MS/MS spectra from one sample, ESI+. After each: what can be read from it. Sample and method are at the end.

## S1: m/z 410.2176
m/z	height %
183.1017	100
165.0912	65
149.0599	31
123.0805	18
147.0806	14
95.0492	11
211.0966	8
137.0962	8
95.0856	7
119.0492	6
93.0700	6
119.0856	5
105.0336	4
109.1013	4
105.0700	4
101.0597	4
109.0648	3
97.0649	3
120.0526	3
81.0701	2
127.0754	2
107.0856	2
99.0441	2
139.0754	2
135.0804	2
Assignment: Ion C21H32NO7+, likely [M+NH4]+ of C21H28O7; structure open. RT 559 s.
Peak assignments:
- 93.0700 C7H9+
- 95.0492 C6H7O+
- 95.0856 C7H11+
- 105.0336 C7H5O+
- 119.0492 C8H7O+
- 119.0856 C9H11+
- 137.0962 C9H13O+
- 147.0806 C10H11O+
- 149.0599 C9H9O2+
- 165.0912 C10H13O2+
- 183.1017 C10H15O3+
- 211.0966 C11H15O4+

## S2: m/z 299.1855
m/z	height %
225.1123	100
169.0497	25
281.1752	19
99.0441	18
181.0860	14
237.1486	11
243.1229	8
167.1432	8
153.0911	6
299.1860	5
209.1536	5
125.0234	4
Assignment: Composition C16H27O5+; not identified further. RT 552 s.
Peak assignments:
- 99.0441 C5H7O2+
- 125.0234 C6H5O3+
- 153.0911 C9H13O2+
- 167.1432 C11H19O+
- 169.0497 C8H9O4+
- 181.0860 C10H13O3+
- 209.1536 C13H21O2+
- 225.1123 C12H17O4+
- 237.1486 C14H21O3+
- 243.1229 C12H19O5+
- 281.1752 C16H25O4+
- 299.1860 precursor

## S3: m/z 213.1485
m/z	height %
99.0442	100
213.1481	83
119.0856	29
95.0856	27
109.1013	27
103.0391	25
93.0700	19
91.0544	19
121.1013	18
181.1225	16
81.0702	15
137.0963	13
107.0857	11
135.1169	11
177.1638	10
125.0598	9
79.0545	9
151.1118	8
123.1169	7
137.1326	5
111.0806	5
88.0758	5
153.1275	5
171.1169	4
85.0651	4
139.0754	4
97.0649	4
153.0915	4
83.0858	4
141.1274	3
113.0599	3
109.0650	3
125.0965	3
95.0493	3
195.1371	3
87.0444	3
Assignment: Composition C12H21O3+; not identified further. RT 562 s.
Peak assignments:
- 79.0545 C6H7+
- 81.0702 C6H9+
- 85.0651 C5H9O+
- 91.0544 C7H7+
- 93.0700 C7H9+
- 95.0856 C7H11+
- 97.0649 C6H9O+
- 99.0442 C5H7O2+
- 103.0391 C4H7O3+
- 107.0857 C8H11+
- 109.1013 C8H13+
- 111.0806 C7H11O+
- 119.0856 C9H11+
- 123.1169 C9H15+
- 125.0598 C7H9O2+
- 135.1169 C10H15+
- 137.0963 C9H13O+
- 137.1326 C10H17+
- 139.0754 C8H11O2+
- 151.1118 C10H15O+
- 153.1275 C10H17O+
- 181.1225 C11H17O2+
- 213.1481 precursor

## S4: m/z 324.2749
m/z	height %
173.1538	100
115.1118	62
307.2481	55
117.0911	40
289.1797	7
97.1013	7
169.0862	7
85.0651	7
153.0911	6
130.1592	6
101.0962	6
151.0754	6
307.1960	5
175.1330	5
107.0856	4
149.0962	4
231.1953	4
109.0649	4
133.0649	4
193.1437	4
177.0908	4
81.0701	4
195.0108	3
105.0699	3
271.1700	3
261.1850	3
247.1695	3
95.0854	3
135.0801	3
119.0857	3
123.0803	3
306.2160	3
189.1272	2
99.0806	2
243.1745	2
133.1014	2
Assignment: Ion C16H38NO5+, likely [M+NH4]+ of C16H34O5; structure open. Class: Organooxygen compounds. RT 555 s.
Peak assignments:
- 85.0651 C5H9O+
- 97.1013 C7H13+
- 101.0962 C6H13O+
- 107.0856 C8H11+
- 115.1118 C7H15O+
- 117.0911 C6H13O2+
- 153.0911 C9H13O2+
- 173.1538 C10H21O2+
- 175.1330 C9H19O3+
- 307.2481 C16H35O5+
Structure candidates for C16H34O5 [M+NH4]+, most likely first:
- CCCCOCC(C)OCC(C)OCC(C)OCC(C)O (0.10)
- 3-[3-[3-(3-butoxypropoxy)propoxy]propoxy]propan-1-ol, CCCCOCCCOCCCOCCCOCCCO (0.04)
- something else (0.86)

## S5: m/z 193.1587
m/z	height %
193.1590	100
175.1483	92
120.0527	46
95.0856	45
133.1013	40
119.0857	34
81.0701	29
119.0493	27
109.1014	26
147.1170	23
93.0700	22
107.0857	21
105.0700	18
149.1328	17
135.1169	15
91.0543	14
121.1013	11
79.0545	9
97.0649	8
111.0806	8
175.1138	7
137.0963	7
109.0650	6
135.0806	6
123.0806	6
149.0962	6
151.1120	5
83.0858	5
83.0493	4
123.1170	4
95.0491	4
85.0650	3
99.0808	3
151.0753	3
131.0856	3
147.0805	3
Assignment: Composition C13H21O+; not identified further. May be an in-source fragment. RT 565 s.
Peak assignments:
- 79.0545 C6H7+
- 81.0701 C6H9+
- 83.0493 C5H7O+
- 83.0858 C6H11+
- 91.0543 C7H7+
- 93.0700 C7H9+
- 95.0491 C6H7O+
- 95.0856 C7H11+
- 97.0649 C6H9O+
- 105.0700 C8H9+
- 107.0857 C8H11+
- 109.0650 C7H9O+
- 109.1014 C8H13+
- 111.0806 C7H11O+
- 119.0857 C9H11+
- 123.1170 C9H15+
- 133.1013 C10H13+
- 135.0806 C9H11O+
- 135.1169 C10H15+
- 137.0963 C9H13O+
- 147.1170 C11H15+
- 149.0962 C10H13O+
- 149.1328 C11H17+
- 151.1120 C10H15O+
- 175.1483 C13H19+
- 193.1590 precursor

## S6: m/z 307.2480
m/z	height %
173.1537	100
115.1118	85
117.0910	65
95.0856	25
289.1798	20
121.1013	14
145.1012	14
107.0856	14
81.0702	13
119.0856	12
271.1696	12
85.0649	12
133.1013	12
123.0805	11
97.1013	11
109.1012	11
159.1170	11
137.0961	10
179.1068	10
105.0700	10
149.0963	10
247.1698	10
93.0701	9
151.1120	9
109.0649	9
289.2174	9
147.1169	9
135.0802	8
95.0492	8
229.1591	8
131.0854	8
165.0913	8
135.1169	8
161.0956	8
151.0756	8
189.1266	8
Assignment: Ion C16H35O5+, likely [M+H]+ of C16H34O5; structure open. Class: Organooxygen compounds. RT 553 s.
Peak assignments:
- 81.0702 C6H9+
- 85.0649 C5H9O+
- 93.0701 C7H9+
- 95.0492 C6H7O+
- 95.0856 C7H11+
- 97.1013 C7H13+
- 105.0700 C8H9+
- 107.0856 C8H11+
- 109.0649 C7H9O+
- 109.1012 C8H13+
- 115.1118 C7H15O+
- 117.0910 C6H13O2+
- 119.0856 C9H11+
- 131.0854 C10H11+
- 133.1013 C10H13+
- 135.0802 C9H11O+
- 135.1169 C10H15+
- 137.0961 C9H13O+
- 145.1012 C11H13+
- 147.1169 C11H15+
- 149.0963 C10H13O+
- 151.1120 C10H15O+
- 159.1170 C12H15+
- 173.1537 C10H21O2+

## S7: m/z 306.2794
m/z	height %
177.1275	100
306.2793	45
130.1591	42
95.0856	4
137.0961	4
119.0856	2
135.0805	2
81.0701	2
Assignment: Ion C20H36NO+, likely [M+H]+ of C20H35NO; structure open. Class: Benzene and substituted derivatives. RT 557 s.
Peak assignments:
- 95.0856 C7H11+
- 130.1591 C8H20N+
- 177.1275 C12H17O+
- 306.2793 precursor
Structure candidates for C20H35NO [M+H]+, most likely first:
- 2-tert-butyl-6-[(dibutylamino)methyl]-4-methylphenol, CCCCN(CCCC)Cc1cc(C)cc(C(C)(C)C)c1O (0.34)
- 2-tert-butyl-4-[(dibutylamino)methyl]-6-methylphenol, CCCCN(CCCC)Cc1cc(C)c(O)c(C(C)(C)C)c1 (0.04)
- something else (0.62)

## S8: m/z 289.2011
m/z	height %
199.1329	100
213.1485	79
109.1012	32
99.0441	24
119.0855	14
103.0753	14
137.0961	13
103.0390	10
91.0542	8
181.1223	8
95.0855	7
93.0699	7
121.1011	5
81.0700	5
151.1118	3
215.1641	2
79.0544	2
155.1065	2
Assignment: Ion C15H29O5+, likely [M+H]+ of C15H28O5; structure open. RT 561 s.
Peak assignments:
- 81.0700 C6H9+
- 91.0542 C7H7+
- 93.0699 C7H9+
- 95.0855 C7H11+
- 99.0441 C5H7O2+
- 103.0390 C4H7O3+
- 103.0753 C5H11O2+
- 109.1012 C8H13+
- 119.0855 C9H11+
- 137.0961 C9H13O+
- 199.1329 C11H19O3+
- 213.1485 C12H21O3+

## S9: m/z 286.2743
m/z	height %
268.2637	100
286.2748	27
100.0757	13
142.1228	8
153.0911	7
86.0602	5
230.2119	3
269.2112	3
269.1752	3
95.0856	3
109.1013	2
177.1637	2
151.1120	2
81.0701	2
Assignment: Ion C17H36NO2+, likely [M+H]+ of C17H35NO2; structure open. RT 558 s.
Peak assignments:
- 86.0602 C4H8NO+
- 100.0757 C5H10NO+
- 142.1228 C8H16NO+
- 268.2637 C17H34NO+
- 286.2748 precursor

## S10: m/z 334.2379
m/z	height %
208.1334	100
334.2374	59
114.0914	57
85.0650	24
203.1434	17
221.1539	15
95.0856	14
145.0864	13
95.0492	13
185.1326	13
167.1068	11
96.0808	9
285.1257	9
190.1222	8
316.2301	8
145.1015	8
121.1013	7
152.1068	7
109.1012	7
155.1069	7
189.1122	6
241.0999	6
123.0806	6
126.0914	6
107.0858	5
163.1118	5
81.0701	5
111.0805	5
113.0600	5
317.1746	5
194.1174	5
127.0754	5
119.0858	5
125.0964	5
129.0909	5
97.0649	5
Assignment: Composition C20H32NO3+; not identified further. RT 559 s.
Peak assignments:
- 81.0701 C6H9+
- 85.0650 C5H9O+
- 95.0492 C6H7O+
- 95.0856 C7H11+
- 96.0808 C6H10N+
- 97.0649 C6H9O+
- 107.0858 C8H11+
- 109.1012 C8H13+
- 111.0805 C7H11O+
- 113.0600 C6H9O2+
- 114.0914 C6H12NO+
- 119.0858 C9H11+
- 125.0964 C8H13O+
- 126.0914 C7H12NO+
- 127.0754 C7H11O2+
- 129.0909 C7H13O2+
- 145.0864 C7H13O3+
- 145.1015 C11H13+
- 152.1068 C9H14NO+
- 155.1069 C9H15O2+
- 163.1118 C11H15O+
- 167.1068 C10H15O2+
- 185.1326 C14H17+
- 190.1222 C12H16NO+
- 194.1174 C11H16NO2+
- 203.1434 C14H19O+
- 208.1334 C12H18NO2+
- 221.1539 C14H21O2+
- 334.2374 precursor

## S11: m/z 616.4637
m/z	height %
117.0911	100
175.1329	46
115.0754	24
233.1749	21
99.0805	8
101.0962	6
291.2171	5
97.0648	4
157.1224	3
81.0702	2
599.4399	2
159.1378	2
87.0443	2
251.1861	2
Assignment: PPG (10), CC(O)COC(C)COC(C)COC(C)COC(C)COC(C)COC(C)COC(C)COC(C)COC(C)CO or a close isomer (C30H62O11, [M+NH4]+). Class: Organooxygen compounds. RT 558 s.
Peak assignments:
- 99.0805 C6H11O+
- 101.0962 C6H13O+
- 115.0754 C6H11O2+
- 117.0911 C6H13O2+
- 175.1329 C9H19O3+
- 233.1749 C12H25O4+
- 291.2171 C15H31O5+
Structure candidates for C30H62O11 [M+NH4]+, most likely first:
- PPG (10), CC(O)COC(C)COC(C)COC(C)COC(C)COC(C)COC(C)COC(C)COC(C)COC(C)CO (0.48)
- CC(O)COC(C)COC(C)COC(C)COC(C)COCC(C)OCC(C)OCC(C)OCC(C)OCC(C)O (0.10)
- something else (0.42)

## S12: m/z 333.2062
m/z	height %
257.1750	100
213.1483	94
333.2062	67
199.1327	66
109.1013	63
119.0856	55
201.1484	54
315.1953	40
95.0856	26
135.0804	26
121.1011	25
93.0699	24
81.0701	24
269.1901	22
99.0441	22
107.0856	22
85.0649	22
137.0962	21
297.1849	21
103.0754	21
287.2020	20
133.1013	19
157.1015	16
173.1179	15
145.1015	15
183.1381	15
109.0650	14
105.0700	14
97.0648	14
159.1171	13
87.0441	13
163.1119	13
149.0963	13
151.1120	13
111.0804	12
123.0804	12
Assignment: Composition C20H29O4+; not identified further. RT 554 s.
Peak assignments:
- 81.0701 C6H9+
- 85.0649 C5H9O+
- 87.0441 C4H7O2+
- 93.0699 C7H9+
- 95.0856 C7H11+
- 97.0648 C6H9O+
- 99.0441 C5H7O2+
- 103.0754 C5H11O2+
- 105.0700 C8H9+
- 107.0856 C8H11+
- 109.0650 C7H9O+
- 109.1013 C8H13+
- 111.0804 C7H11O+
- 119.0856 C9H11+
- 133.1013 C10H13+
- 135.0804 C9H11O+
- 137.0962 C9H13O+
- 145.1015 C11H13+
- 149.0963 C10H13O+
- 151.1120 C10H15O+
- 157.1015 C12H13+
- 159.1171 C12H15+
- 163.1119 C11H15O+
- 173.1179 C9H17O3+
- 183.1381 C11H19O2+
- 199.1327 C11H19O3+
- 201.1484 C11H21O3+
- 213.1483 C12H21O3+
- 257.1750 C14H25O4+
- 269.1901 C19H25O+
- 297.1849 C20H25O2+
- 315.1953 C20H27O3+
- 333.2062 precursor

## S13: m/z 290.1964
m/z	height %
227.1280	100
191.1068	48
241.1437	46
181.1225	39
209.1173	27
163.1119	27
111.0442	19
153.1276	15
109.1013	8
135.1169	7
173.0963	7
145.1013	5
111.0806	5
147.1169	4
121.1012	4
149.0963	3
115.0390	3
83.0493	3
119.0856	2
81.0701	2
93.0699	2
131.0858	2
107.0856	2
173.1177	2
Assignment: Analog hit: 4-Oxododecanedioic acid | O=C(O)CCCCCCCC(=O)CCC(=O)O | [M+NH4]+ | delta +28.0313 | +C2H4. That gives C14H24O5 ([M+NH4]+). The scaffold is a hypothesis. RT 555 s.
Peak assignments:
- 83.0493 C5H7O+
- 93.0699 C7H9+
- 107.0856 C8H11+
- 109.1013 C8H13+
- 111.0442 C6H7O2+
- 111.0806 C7H11O+
- 119.0856 C9H11+
- 135.1169 C10H15+
- 145.1013 C11H13+
- 147.1169 C11H15+
- 149.0963 C10H13O+
- 153.1276 C10H17O+
- 163.1119 C11H15O+
- 173.0963 C12H13O+
- 181.1225 C11H17O2+
- 191.1068 C12H15O2+
- 209.1173 C12H17O3+
- 227.1280 C12H19O4+

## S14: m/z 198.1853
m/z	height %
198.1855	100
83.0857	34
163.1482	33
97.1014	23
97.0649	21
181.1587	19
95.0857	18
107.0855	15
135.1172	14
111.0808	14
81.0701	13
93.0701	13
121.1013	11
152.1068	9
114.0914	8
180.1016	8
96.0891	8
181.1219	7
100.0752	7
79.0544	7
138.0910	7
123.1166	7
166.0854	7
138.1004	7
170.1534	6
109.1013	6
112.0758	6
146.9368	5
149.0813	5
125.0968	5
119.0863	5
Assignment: Composition C12H24NO+; not identified further. RT 552 s.
Peak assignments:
- 79.0544 C6H7+
- 81.0701 C6H9+
- 83.0857 C6H11+
- 93.0701 C7H9+
- 95.0857 C7H11+
- 97.0649 C6H9O+
- 97.1014 C7H13+
- 100.0752 C5H10NO+
- 107.0855 C8H11+
- 109.1013 C8H13+
- 111.0808 C7H11O+
- 112.0758 C6H10NO+
- 114.0914 C6H12NO+
- 123.1166 C9H15+
- 125.0968 C8H13O+
- 135.1172 C10H15+
- 163.1482 C12H19+
- 170.1534 C10H20NO+
- 181.1587 C12H21O+
- 198.1855 precursor

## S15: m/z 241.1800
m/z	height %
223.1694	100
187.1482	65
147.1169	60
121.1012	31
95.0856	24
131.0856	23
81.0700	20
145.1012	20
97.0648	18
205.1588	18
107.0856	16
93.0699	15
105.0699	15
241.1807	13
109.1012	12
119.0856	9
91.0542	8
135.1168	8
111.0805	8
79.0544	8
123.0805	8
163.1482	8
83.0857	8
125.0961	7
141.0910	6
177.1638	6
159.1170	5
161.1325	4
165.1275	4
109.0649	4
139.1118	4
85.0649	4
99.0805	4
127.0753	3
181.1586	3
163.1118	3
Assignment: Composition C14H25O3+; not identified further. RT 553 s.
Peak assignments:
- 79.0544 C6H7+
- 81.0700 C6H9+
- 83.0857 C6H11+
- 91.0542 C7H7+
- 93.0699 C7H9+
- 95.0856 C7H11+
- 97.0648 C6H9O+
- 105.0699 C8H9+
- 107.0856 C8H11+
- 109.1012 C8H13+
- 111.0805 C7H11O+
- 119.0856 C9H11+
- 125.0961 C8H13O+
- 131.0856 C10H11+
- 135.1168 C10H15+
- 141.0910 C8H13O2+
- 145.1012 C11H13+
- 147.1169 C11H15+
- 159.1170 C12H15+
- 161.1325 C12H17+
- 163.1482 C12H19+
- 165.1275 C11H17O+
- 177.1638 C13H21+
- 187.1482 C14H19+
- 205.1588 C14H21O+
- 223.1694 C14H23O2+
- 241.1807 precursor

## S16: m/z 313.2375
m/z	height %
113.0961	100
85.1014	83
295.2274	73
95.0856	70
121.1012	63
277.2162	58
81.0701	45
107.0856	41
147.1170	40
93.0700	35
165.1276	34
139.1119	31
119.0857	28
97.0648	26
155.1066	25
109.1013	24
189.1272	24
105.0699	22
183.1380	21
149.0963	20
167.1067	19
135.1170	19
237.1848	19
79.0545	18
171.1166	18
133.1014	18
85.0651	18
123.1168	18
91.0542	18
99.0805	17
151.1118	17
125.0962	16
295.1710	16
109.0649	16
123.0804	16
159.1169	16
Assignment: Composition C18H33O4+; not identified further. RT 552 s.
Peak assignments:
- 79.0545 C6H7+
- 81.0701 C6H9+
- 85.0651 C5H9O+
- 85.1014 C6H13+
- 91.0542 C7H7+
- 93.0700 C7H9+
- 95.0856 C7H11+
- 97.0648 C6H9O+
- 99.0805 C6H11O+
- 105.0699 C8H9+
- 107.0856 C8H11+
- 109.0649 C7H9O+
- 109.1013 C8H13+
- 113.0961 C7H13O+
- 119.0857 C9H11+
- 123.1168 C9H15+
- 125.0962 C8H13O+
- 133.1014 C10H13+
- 135.1170 C10H15+
- 139.1119 C9H15O+
- 147.1170 C11H15+
- 149.0963 C10H13O+
- 151.1118 C10H15O+
- 155.1066 C9H15O2+
- 159.1169 C12H15+
- 165.1276 C11H17O+
- 167.1067 C10H15O2+
- 171.1166 C13H15+
- 183.1380 C11H19O2+
- 237.1848 C15H25O2+
- 277.2162 C18H29O2+
- 295.2274 C18H31O3+

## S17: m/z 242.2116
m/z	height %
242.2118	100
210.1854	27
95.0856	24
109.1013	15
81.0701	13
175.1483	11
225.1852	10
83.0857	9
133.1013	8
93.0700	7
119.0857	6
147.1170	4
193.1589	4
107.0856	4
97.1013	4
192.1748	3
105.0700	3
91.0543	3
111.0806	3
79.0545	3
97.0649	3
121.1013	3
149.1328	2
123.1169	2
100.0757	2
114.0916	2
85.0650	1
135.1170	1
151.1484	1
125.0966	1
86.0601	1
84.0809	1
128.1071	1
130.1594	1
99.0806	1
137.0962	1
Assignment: Composition C14H28NO2+; not identified further. RT 565 s.
Peak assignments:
- 79.0545 C6H7+
- 81.0701 C6H9+
- 83.0857 C6H11+
- 85.0650 C5H9O+
- 91.0543 C7H7+
- 93.0700 C7H9+
- 95.0856 C7H11+
- 97.0649 C6H9O+
- 97.1013 C7H13+
- 100.0757 C5H10NO+
- 105.0700 C8H9+
- 107.0856 C8H11+
- 109.1013 C8H13+
- 111.0806 C7H11O+
- 114.0916 C6H12NO+
- 119.0857 C9H11+
- 123.1169 C9H15+
- 125.0966 C8H13O+
- 133.1013 C10H13+
- 147.1170 C11H15+
- 149.1328 C11H17+
- 151.1484 C11H19+
- 175.1483 C13H19+
- 192.1748 C13H22N+
- 193.1589 C13H21O+
- 210.1854 C13H24NO+
- 225.1852 C14H25O2+
- 242.2118 precursor

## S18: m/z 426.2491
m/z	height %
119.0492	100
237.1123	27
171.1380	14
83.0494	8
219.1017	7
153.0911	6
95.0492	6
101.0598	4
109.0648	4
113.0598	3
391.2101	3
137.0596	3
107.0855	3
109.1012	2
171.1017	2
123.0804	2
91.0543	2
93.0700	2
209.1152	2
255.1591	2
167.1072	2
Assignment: Ion C22H36NO7+, likely [M+NH4]+ of C22H32O7; structure open. RT 560 s.
Peak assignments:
- 83.0494 C5H7O+
- 95.0492 C6H7O+
- 101.0598 C5H9O2+
- 119.0492 C8H7O+
- 153.0911 C9H13O2+
- 171.1380 C10H19O2+
- 219.1017 C13H15O3+
- 237.1123 C13H17O4+

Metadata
Source given for the study: environmental samples
Acquired on: Q Exactive
Study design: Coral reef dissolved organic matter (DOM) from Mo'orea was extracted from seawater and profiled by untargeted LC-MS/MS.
Method: Q Exactive LC-MS/MS, PPL extract
Material: seawater DOM (PPL extract)
Setting: coral reef, Mo'orea
Study: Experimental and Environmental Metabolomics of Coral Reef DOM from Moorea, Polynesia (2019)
